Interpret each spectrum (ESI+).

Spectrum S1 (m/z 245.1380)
[83.049,118],
[97.065,4858] = C6H9O+,
[115.075,100],
[125.060,297],
[143.070,9999] = C7H11O3+,
[199.133,2468] = C11H19O3+
ID: Ion C12H21O5+, likely [M+H]+ of C12H20O5; structure open. Confidence 0.86. Elutes at 202 s.

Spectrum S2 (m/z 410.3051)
[86.097,598] = C5H12N+,
[91.054,3386] = C7H7+,
[99.104,388],
[100.112,6401] = C6H14N+,
[101.115,113],
[148.112,128],
[191.130,193],
[233.177,146],
[318.242,1598] = C20H32NO2+,
[410.305,9999] = precursor
ID: Ion C27H40NO2+, likely [M]+ of C27H40NO2; structure open. Confidence 0.71. Elutes at 256 s.

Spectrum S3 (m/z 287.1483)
[109.065,2258] = C7H9O+,
[121.101,5400] = C9H13+,
[149.096,2146] = C10H13O+,
[167.107,3120] = C10H15O2+,
[177.091,4006] = C11H13O2+,
[181.122,4819] = C11H17O2+,
[195.102,9999] = C11H15O3+,
[226.217,5834],
[227.128,9413] = C12H19O4+,
[255.122,6586] = C13H19O5+
ID: Ion C14H23O6+, likely [M+H]+ of C14H22O6; structure open. Confidence 0.94. Elutes at 228 s.

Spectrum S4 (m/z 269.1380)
[107.086,1745] = C8H11+,
[121.101,4751] = C9H13+,
[135.080,1434] = C9H11O+,
[149.096,9999] = C10H13O+,
[163.075,1252] = C10H11O2+,
[177.091,7382] = C11H13O2+,
[181.122,1677] = C11H17O2+,
[191.107,1398] = C12H15O2+,
[209.117,5053] = C12H17O3+,
[237.112,1794] = C13H17O4+
ID: The ion is C14H21O5+. Confidence 1.00. Elutes at 258 s.

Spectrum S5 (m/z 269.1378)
[121.101,5683] = C9H13+,
[127.112,657] = C8H15O+,
[149.096,9999] = C10H13O+,
[177.091,5678] = C11H13O2+,
[181.122,1371] = C11H17O2+,
[191.107,1041] = C12H15O2+,
[209.117,4399] = C12H17O3+,
[237.112,1090] = C13H17O4+,
[241.143,1016] = C13H21O4+,
[251.200,534]
ID: The ion is C14H21O5+. Confidence 1.00. Elutes at 252 s.

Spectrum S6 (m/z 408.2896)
[86.096,1025] = C5H12N+,
[91.054,4841] = C7H7+,
[99.104,257],
[100.112,6904] = C6H14N+,
[316.227,3664] = C20H30NO2+,
[408.289,9999] = precursor
ID: Tentative composition C27H38NO2+. Confidence 0.87. Elutes at 256 s.

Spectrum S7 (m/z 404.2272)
[189.127,3086] = C13H17O+,
[217.122,7631] = C14H17O2+,
[235.133,2737],
[245.117,1961],
[249.148,5063],
[263.128,2015],
[277.143,9999] = C16H21O4+,
[295.154,3637] = C16H23O5+,
[323.149,8295] = C17H23O6+,
[355.175,2062] = C18H27O7+
ID: Ion C19H34NO8+, likely [M+NH4]+ of C19H30O8; structure open. Confidence 0.98. Elutes at 237 s.

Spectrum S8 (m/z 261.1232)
[86.060,4094] = C4H8NO+,
[120.081,9999] = C8H10N+,
[160.112,304] = C11H14N+,
[170.069,385],
[170.096,671] = C12H12N+,
[187.123,2130] = C12H15N2+,
[215.118,2954] = C13H15N2O+,
[233.128,1279],
[243.112,458],
[261.123,7636] = precursor
ID: [M+H]+ of C14H16N2O3. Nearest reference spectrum cyclo(-L-Phe-D-6-Hyp), O=C1C(Cc2ccccc2)NC(=O)C2(O)CCCN12; the fit is partial, so an isomer is as likely. Compound class: Organic acids and derivatives / Carboxylic acids and derivatives. Elutes at 105 s.

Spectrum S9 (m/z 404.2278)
[205.122,544] = C13H17O2+,
[207.138,4087] = C13H19O2+,
[217.123,623] = C14H17O2+,
[235.133,2230],
[249.148,3859],
[267.159,8070] = C15H23O4+,
[277.143,1710] = C16H21O4+,
[295.154,5497] = C16H23O5+,
[327.180,9999] = C17H27O6+,
[355.175,6069] = C18H27O7+
ID: Ion C19H34NO8+, likely [M+NH4]+ of C19H30O8; structure open. Confidence 0.99. Elutes at 256 s.

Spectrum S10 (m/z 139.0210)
[78.047,463] = C6H6+•,
[91.054,1031] = C7H7+,
[95.049,1184] = C6H7O+,
[105.045,85],
[109.011,96],
[109.065,273],
[111.026,4096] = C6H7S+,
[119.060,81],
[122.019,81],
[139.021,9999] = precursor
ID: The ion is C7H7OS+. Confidence 0.99. Elutes at 171 s.

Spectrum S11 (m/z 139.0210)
[78.047,449] = C6H6+•,
[91.054,1086] = C7H7+,
[93.070,204],
[95.049,1296] = C6H7O+,
[97.991,232],
[109.065,278],
[111.026,4145] = C6H7S+,
[113.963,174],
[121.028,458],
[139.021,9999] = precursor
ID: The ion is C7H7OS+. Confidence 0.99. Elutes at 211 s.

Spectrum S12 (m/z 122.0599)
[79.018,9999] = C5H3O+,
[79.054,1178] = C6H7+,
[88.023,4250],
[97.028,129],
[105.034,2015] = C7H5O+,
[105.070,192],
[122.060,2013] = precursor
ID: The ion is C7H8NO+. Confidence 1.00. Elutes at 183 s.

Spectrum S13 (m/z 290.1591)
[107.085,5029] = C8H11+,
[109.101,3425] = C8H13+,
[135.080,6757] = C9H11O+,
[163.075,9999] = C10H11O2+,
[167.107,6664] = C10H15O2+,
[195.102,8988] = C11H15O3+,
[213.058,4882],
[213.112,4067] = C11H17O4+,
[227.128,7011] = C12H19O4+,
[255.122,6830] = C13H19O5+
ID: The ion is C13H24NO6+. Confidence 0.94. Elutes at 193 s.

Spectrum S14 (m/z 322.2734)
[100.112,2062] = C6H14N+,
[113.042,417],
[116.107,1913] = C6H14NO+,
[203.073,127],
[210.149,218] = C12H20NO2+,
[212.071,208],
[215.110,342],
[287.131,126],
[304.263,106] = C20H34NO+,
[322.274,9999] = precursor
ID: The ion is C20H36NO2+. Confidence 0.99. Elutes at 248 s.

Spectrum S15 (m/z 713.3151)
[84.081,2817] = C5H10N+,
[123.117,3025] = C9H15+,
[136.076,7714] = C8H10NO+,
[159.065,2351] = C7H11O4+,
[166.159,1066] = C11H20N+,
[216.123,9999] = C10H18NO4+,
[223.108,1196] = C11H15N2O3+,
[285.181,911] = C14H25N2O4+,
[298.201,4289] = C16H28NO4+,
[499.302,1434]
ID: Ion C34H45N6O11+, likely [M+H]+ of C34H44N6O11; structure open. Likely class: Polypeptides. Confidence 0.90. Elutes at 147 s.
Possible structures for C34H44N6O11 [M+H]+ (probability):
- CC(C)CC(NC(=O)C1CCC(=O)N1)C(=O)NC(CO)C(=O)NC(Cc1ccc(O)cc1)C(=O)NCC(=O)NC(Cc1ccc(O)cc1)C(=O)O (in silico) 14%
- CCC(C)C(NC(=O)C1CCC(=O)N1)C(=O)NC(CO)C(=O)NC(Cc1ccc(O)cc1)C(=O)NCC(=O)NC(Cc1ccc(O)cc1)C(=O)O (in silico) 4%
- other 82%

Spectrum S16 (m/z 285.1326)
[119.085,1263] = C9H11+,
[140.025,700],
[165.091,1164] = C10H13O2+,
[169.086,3493] = C9H13O3+,
[193.086,9999] = C11H13O3+,
[207.101,795] = C12H15O3+,
[207.138,746] = C13H19O2+,
[221.081,1871] = C12H13O4+,
[225.112,2534] = C12H17O4+,
[253.106,943] = C13H17O5+
ID: Ion C14H21O6+, likely [M+H]+ of C14H20O6; structure open. Confidence 0.87. Elutes at 218 s.
Possible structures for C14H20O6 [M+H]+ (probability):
- COC(=O)C1C(=O)C(C)(C)C(C(=O)OC)C(=O)C1(C)C 5%
- COC(=O)C1C(C)(C(C)=O)C(C(=O)OC)C1(C)C(C)=O 5%
- other 90%

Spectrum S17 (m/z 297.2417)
[81.070,4917] = C6H9+,
[93.070,2185] = C7H9+,
[95.086,4585] = C7H11+,
[99.080,1676] = C6H11O+,
[109.101,2556] = C8H13+,
[121.101,3645] = C9H13+,
[123.117,2008] = C9H15+,
[139.112,2375] = C9H15O+,
[261.221,3991] = C18H29O+,
[279.232,9999] = C18H31O2+
ID: The ion is C18H33O3+. Confidence 1.00. Elutes at 274 s.

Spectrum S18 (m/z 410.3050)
[86.096,812] = C5H12N+,
[91.054,2705] = C7H7+,
[99.104,194],
[100.112,6152] = C6H14N+,
[109.101,404] = C8H13+,
[127.112,179],
[300.232,86],
[318.242,1948] = C20H32NO2+,
[410.305,9999] = precursor
ID: The ion is C27H40NO2+. Confidence 0.99. Elutes at 250 s.

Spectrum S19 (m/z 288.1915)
[86.097,9999] = C5H12N+,
[129.102,3581] = C6H13N2O+,
[132.065,2639] = C5H10NO3+,
[132.102,4909] = C6H14NO2+,
[185.165,5251] = C10H21N2O+,
[197.128,3146] = C10H17N2O2+,
[213.160,2739] = C11H21N2O2+,
[242.139,2826] = C12H20NO4+,
[243.134,6298] = C11H19N2O4+,
[271.118,4784]
ID: Ion C13H26N3O4+, likely [M+H]+ of C13H25N3O4; structure open. Confidence 0.93. Elutes at 112 s.

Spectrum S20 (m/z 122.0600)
[79.018,9999] = C5H3O+,
[79.054,4316] = C6H7+,
[85.018,145],
[88.023,4511],
[94.065,202],
[95.049,254],
[97.028,157],
[105.033,6738] = C7H5O+,
[105.070,507],
[122.060,7162] = precursor
ID: The ion is C7H8NO+. Likely class: Benzene and substituted derivatives. Confidence 1.00. Elutes at 107 s.

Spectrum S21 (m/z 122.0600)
[79.018,9999] = C5H3O+,
[79.054,2946] = C6H7+,
[88.023,4448],
[94.065,157],
[95.049,172],
[97.028,113],
[105.034,4499] = C7H5O+,
[105.070,312],
[122.060,4604] = precursor
ID: The ion is C7H8NO+. Confidence 1.00. Elutes at 119 s.

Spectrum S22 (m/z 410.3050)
[86.097,795] = C5H12N+,
[91.054,3374] = C7H7+,
[99.104,200],
[100.112,5497] = C6H14N+,
[109.101,479] = C8H13+,
[127.112,622] = C8H15O+,
[191.130,67],
[318.243,1847] = C20H32NO2+,
[410.306,9999] = precursor
ID: The ion is C27H40NO2+. Confidence 0.99. Elutes at 263 s.

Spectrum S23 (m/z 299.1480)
[123.117,731] = C9H15+,
[133.101,5234] = C10H13+,
[151.076,694] = C9H11O2+,
[151.112,2103] = C10H15O+,
[161.096,6240] = C11H13O+,
[179.107,1216] = C11H15O2+,
[193.122,9999] = C12H17O2+,
[207.102,1060] = C12H15O3+,
[221.117,1782] = C13H17O3+,
[239.127,485] = C13H19O4+
ID: Ion C15H23O6+, likely [M+H]+ of C15H22O6; structure open. Confidence 0.91. Elutes at 212 s.

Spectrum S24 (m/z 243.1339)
[84.044,6630] = C4H6NO+,
[86.096,9999] = C5H12N+,
[102.091,390],
[113.071,152],
[129.066,850] = C5H9N2O2+,
[132.102,7192] = C6H14NO2+,
[141.066,704] = C6H9N2O2+,
[197.128,6655] = C10H17N2O2+,
[225.123,261],
[243.133,1389] = precursor
ID: Ion C11H19N2O4+, likely [M+H]+ of C11H18N2O4; structure open. Likely class: Carboxylic acids and derivatives. Confidence 0.83. Elutes at 116 s.
Possible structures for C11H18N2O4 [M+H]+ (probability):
- 3-(5-butan-2-yl-3,6-dioxopiperazin-2-yl)propanoic acid, CCC(C)C1NC(=O)C(CCC(=O)O)NC1=O 7%
- PyroglutamylIsoleucine, CCC(C)C(NC(=O)C1CCC(=O)N1)C(=O)O 6%
- Pyroglutamylleucine, CC(C)CC(NC(=O)C1CCC(=O)N1)C(=O)O 5%
- other 82%

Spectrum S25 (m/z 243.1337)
[84.044,6796] = C4H6NO+,
[86.096,9999] = C5H12N+,
[113.071,189],
[129.066,946] = C5H9N2O2+,
[132.102,8183] = C6H14NO2+,
[141.066,845] = C6H9N2O2+,
[152.107,146],
[197.128,7660] = C10H17N2O2+,
[225.123,381],
[243.134,1882] = precursor
ID: The ion is C11H19N2O4+. Likely class: Carboxylic acids and derivatives. Confidence 1.00. Elutes at 111 s.

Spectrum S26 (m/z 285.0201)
[92.049,702] = C6H6N+ (piece *c1ccc(N)cc1),
[108.044,3364] = C6H6NO+,
[110.060,198] = C6H8NO+,
[130.017,354] = C4H5ClN3+ (piece *Nc1ccc(Cl)nn1),
[156.011,9999] = C6H6NO2S+ (piece *S(=O)(=O)c1ccc(N)cc1),
[285.020,1789] = precursor
ID: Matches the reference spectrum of Sulfachloropyridazine. Formula C10H9ClN4O2S, ion [M+H]+, structure c1(NS(=O)(=O)c2ccc(N)cc2)ccc(Cl)nn1. Compound class: Benzenoids > Benzene and substituted derivatives. Elutes at 135 s.

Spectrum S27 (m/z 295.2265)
[81.070,3767] = C6H9+,
[93.070,1926] = C7H9+,
[95.086,2634] = C7H11+,
[107.085,2302] = C8H11+,
[121.101,2057] = C9H13+,
[135.117,2812] = C10H15+,
[217.122,1649],
[259.205,1994] = C18H27O+,
[277.216,9999] = C18H29O2+,
[295.224,1793] = precursor
ID: The ion is C18H31O3+. Confidence 1.00. Elutes at 238 s.

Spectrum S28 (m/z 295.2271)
[81.070,4206] = C6H9+,
[93.070,2595] = C7H9+,
[95.086,3462] = C7H11+,
[107.086,2917] = C8H11+,
[109.065,1874] = C7H9O+,
[109.101,2087] = C8H13+,
[121.101,2942] = C9H13+,
[135.117,3501] = C10H15+,
[259.206,2236] = C18H27O+,
[277.216,9999] = C18H29O2+
ID: The ion is C18H31O3+. Confidence 1.00. Elutes at 260 s.

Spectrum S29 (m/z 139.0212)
[78.047,437] = C6H6+•,
[91.054,977] = C7H7+,
[93.070,269],
[95.049,1164] = C6H7O+,
[97.065,195],
[97.991,218],
[109.065,264],
[111.026,4069] = C6H7S+,
[121.028,196],
[139.021,9999] = precursor
ID: The ion is C7H7OS+. Confidence 0.99. Elutes at 186 s.

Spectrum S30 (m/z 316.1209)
[97.065,367],
[102.091,273],
[139.021,3579] = C7H7OS+,
[141.037,369],
[147.117,193],
[155.016,2331] = C7H7O2S+,
[157.032,258],
[211.079,9999] = C11H15O2S+,
[253.089,6249] = C13H17O3S+,
[281.084,7885] = C14H17O4S+
ID: Tentative composition C14H22NO5S+. Confidence 0.80. Elutes at 191 s.

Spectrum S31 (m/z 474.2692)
[81.070,709] = C6H9+,
[84.081,554] = C5H10N+,
[115.039,739] = C5H7O3+,
[123.117,2247] = C9H15+,
[146.117,574] = C7H16NO2+,
[159.065,765] = C7H11O4+,
[220.118,970] = C9H18NO5+,
[260.149,9999] = C12H22NO5+,
[286.165,550] = C14H24NO5+,
[474.271,5478] = precursor
ID: Ion C23H40NO9+, likely [M+H]+ of C23H39NO9; structure open. Likely class: Carboxylic acids and derivatives. Confidence 0.94. Elutes at 160 s.
Possible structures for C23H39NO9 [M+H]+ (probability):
- COC(=O)CCC(=O)OCCOCCN1C(C)(C)CC(OC(=O)CCC(=O)OC)CC1(C)C (in silico) 22%
- other 78%

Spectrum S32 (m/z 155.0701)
[91.054,9999] = C7H7+,
[93.070,962] = C7H9+,
[95.049,1128] = C6H7O+,
[109.065,3413] = C7H9O+,
[113.964,2080],
[119.060,1122],
[123.044,1472] = C7H7O2+,
[127.075,2302] = C7H11O2+,
[131.974,931],
[155.070,1688] = precursor
ID: The ion is C8H11O3+. Confidence 1.00. Elutes at 135 s.

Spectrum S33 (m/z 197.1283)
[84.044,9999] = C4H6NO+,
[86.096,9369] = C5H12N+,
[96.044,382],
[110.060,111],
[113.071,574] = C5H9N2O+,
[129.066,1711] = C5H9N2O2+,
[141.066,884] = C6H9N2O2+,
[152.107,760] = C9H14NO+,
[155.081,122],
[197.129,1512] = precursor
ID: The ion is C10H17N2O2+. Likely class: Carboxylic acids and derivatives. Confidence 0.93. Elutes at 109 s.

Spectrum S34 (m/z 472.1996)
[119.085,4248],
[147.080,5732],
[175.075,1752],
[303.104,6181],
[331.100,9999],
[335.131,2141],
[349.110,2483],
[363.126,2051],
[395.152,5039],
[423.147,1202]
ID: No annotation. Elutes at 272 s.

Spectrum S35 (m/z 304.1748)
[121.101,1167] = C9H13+,
[139.112,495] = C9H15O+,
[141.091,501] = C8H13O2+,
[167.107,6650] = C10H15O2+,
[177.091,660] = C11H13O2+,
[181.122,607] = C11H17O2+,
[195.101,1925] = C11H15O3+,
[227.128,9999] = C12H19O4+,
[255.122,6620] = C13H19O5+,
[287.148,689] = C14H23O6+
ID: The ion is C14H26NO6+. Confidence 1.00. Elutes at 221 s.

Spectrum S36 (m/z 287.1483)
[89.060,9999] = C4H9O2+,
[113.060,2499] = C6H9O2+,
[133.086,8944] = C6H13O3+,
[153.055,2744] = C8H9O3+,
[163.112,2318] = C11H15O+,
[191.107,2401] = C12H15O2+,
[209.117,4560] = C12H17O3+,
[223.133,4104] = C13H19O3+,
[237.112,2492] = C13H17O4+,
[287.149,8944] = precursor
ID: The ion is C14H23O6+. Confidence 0.97. Elutes at 194 s.

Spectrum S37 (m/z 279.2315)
[81.070,7333] = C6H9+,
[93.070,2346] = C7H9+,
[95.086,6801] = C7H11+,
[107.086,1974] = C8H11+,
[109.101,3303] = C8H13+,
[121.101,2529] = C9H13+,
[123.117,2199] = C9H15+,
[135.117,1520] = C10H15+,
[261.221,1887] = C18H29O+,
[279.231,9999] = precursor
ID: The ion is C18H31O2+. Likely class: Fatty Acyls. Confidence 1.00. Elutes at 271 s.

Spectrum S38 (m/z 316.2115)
[81.070,515] = C6H9+,
[84.081,363],
[86.096,144],
[102.091,9999] = C5H12NO+,
[115.039,413] = C5H7O3+,
[123.117,2285] = C9H15+,
[128.107,388],
[133.049,138],
[184.169,215],
[316.211,5224] = precursor
ID: Ion C16H30NO5+, likely [M+H]+ of C16H29NO5; structure open. Likely class: Fatty Acyls. Confidence 0.91. Elutes at 100 s.
Possible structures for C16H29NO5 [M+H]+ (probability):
- COC(=O)CCC(=O)OCCN1C(C)(C)CC(O)CC1(C)C 11%
- CC1(C)CC(OC(=O)CCCC(=O)O)CC(C)(C)N1CCO (in silico) 3%
- COC(=O)CCC(=O)OC1CC(C)(C)N(CCO)C(C)(C)C1 (in silico) 3%
- other 83%

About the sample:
Species: Homo sapiens
Acquired on: Q Exactive
Clinical group: no disease reported
Method: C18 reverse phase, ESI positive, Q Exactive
Material: tooth powder
Extract: methanol-water (1:1)
Project: phase2 1000 teeth
